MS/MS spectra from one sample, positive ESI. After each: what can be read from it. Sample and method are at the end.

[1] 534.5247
major, > 40 %: 250.2528 [C17H32N+]; 264.2686 [C18H34N+]. minor, ≤ 10 %: 252.2684 [C17H34N+]; 278.2850 [C19H36N+]; 282.2793 [C18H36NO+]; 534.5246 [C35H68NO2+ (precursor)].
Best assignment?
Level 3: Cer 35:1;O2 | C35H69NO3 | [M+H-H2O]+. Sum composition; the individual chains are not resolved.

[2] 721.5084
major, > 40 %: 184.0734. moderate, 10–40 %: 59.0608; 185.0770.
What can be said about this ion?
Unassigned.

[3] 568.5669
major, > 40 %: 568.5667 [C36H74NO3+ (precursor)]. moderate, 10–40 %: 284.2953 [C18H38NO+]; 311.2943 [C20H39O2+]. minor, ≤ 10 %: 62.0242 [CH4NO2+]; 181.9842; 203.1423; 312.3263 [C20H42NO+]; 408.8830; 518.7232.
What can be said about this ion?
Ion formula C36H74NO3+; adduct and structure open.

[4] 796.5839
major, > 40 %: 184.0735 [C5H15NO4P+]. minor, ≤ 10 %: 655.5651 [C43H75O4+].
Best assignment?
Ion formula C45H83NO8P+; adduct and structure open. Likely class: Glycerophospholipids.

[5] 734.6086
major, > 40 %: 184.0735 [C5H15NO4P+]. moderate, 10–40 %: 593.5435.
Identity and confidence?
[M+H]+ of PC O-33:0, C41H84NO7P (rule-based lipid annotation). Only the total of carbons and double bonds is known.

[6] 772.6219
major, > 40 %: 184.0735 [C5H15NO4P+].
Identity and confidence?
Lipid PC O-36:2 (C44H86NO7P, [M+H]+); chains and positions are not fixed.

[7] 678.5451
major, > 40 %: 85.1012 [C6H13+]; 537.5229 [C35H69O3+]. moderate, 10–40 %: 57.0703 [C4H9+]; 71.0856 [C5H11+]. minor, ≤ 10 %: 77.0351; 155.0569; 203.8079; 657.9905; 666.3509.
Identity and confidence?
Ion formula C37H77NO7P+; adduct and structure open. Likely class: Glycerophospholipids.

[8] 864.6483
major, > 40 %: 184.0735 [C5H15NO4P+].
Identity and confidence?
Ion C50H91NO8P+, likely [M+H]+ of C50H90NO8P; structure open. Likely class: Glycerophospholipids.

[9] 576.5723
major, > 40 %: 558.5624 [C38H72NO+ loss of H2O]; 576.5709 [C38H74NO2+ (precursor)]. moderate, 10–40 %: 236.2365 [C16H30N+]; 336.3269 [C22H42NO+]. minor, ≤ 10 %: 101.0256; 133.0862; 135.1167 [C10H15+]; 144.8253; 233.1506; 407.0095.
Identity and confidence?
Ion formula C38H74NO2+; adduct and structure open.

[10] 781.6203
major, > 40 %: 598.5542; 722.5454 [C40H78NNaO6P+ loss of C3H9N]. moderate, 10–40 %: 118.9548; 146.9827 [C2H5NaO4P+]; 601.7366; 781.6108 [C43H87N2NaO6P+ (precursor)]. minor, ≤ 10 %: 86.0963 [C5H12N+]; 149.1072 [C9H13N2+]; 448.1466; 453.8367.
What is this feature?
Ion C43H87N2NaO6P+, likely [M+Na]+ of C43H87N2O6P; structure open. Likely class: Sphingolipids.

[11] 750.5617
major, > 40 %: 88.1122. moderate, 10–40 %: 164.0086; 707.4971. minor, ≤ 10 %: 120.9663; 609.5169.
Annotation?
Unknown.

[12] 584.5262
major, > 40 %: 285.2423 [C17H33O3+]; 339.2908 [C21H39O3+]; 549.4890 [C35H65O4+ loss of H2O + NH3]. moderate, 10–40 %: 311.2569; 313.2729 [C19H37O3+]; 382.3125; 541.3706; 542.7816. minor, ≤ 10 %: 71.0851 [C5H11+]; 88.9539; 505.0783; 540.8848.
Which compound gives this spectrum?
diacylglycerol; DG 32:1; C35H66O5; [M+NH4]+.

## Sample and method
Sample origin: Homo sapiens
Instrument: Thermo Q Exactive Orbitrap
Preparation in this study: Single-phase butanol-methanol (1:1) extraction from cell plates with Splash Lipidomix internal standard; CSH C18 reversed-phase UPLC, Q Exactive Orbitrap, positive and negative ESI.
Method: positive polarity, reversed-phase C18
Strain: LNCaP AI
Material: LNCaP AI cells
Extract: butanol-methanol (1:1)
Sample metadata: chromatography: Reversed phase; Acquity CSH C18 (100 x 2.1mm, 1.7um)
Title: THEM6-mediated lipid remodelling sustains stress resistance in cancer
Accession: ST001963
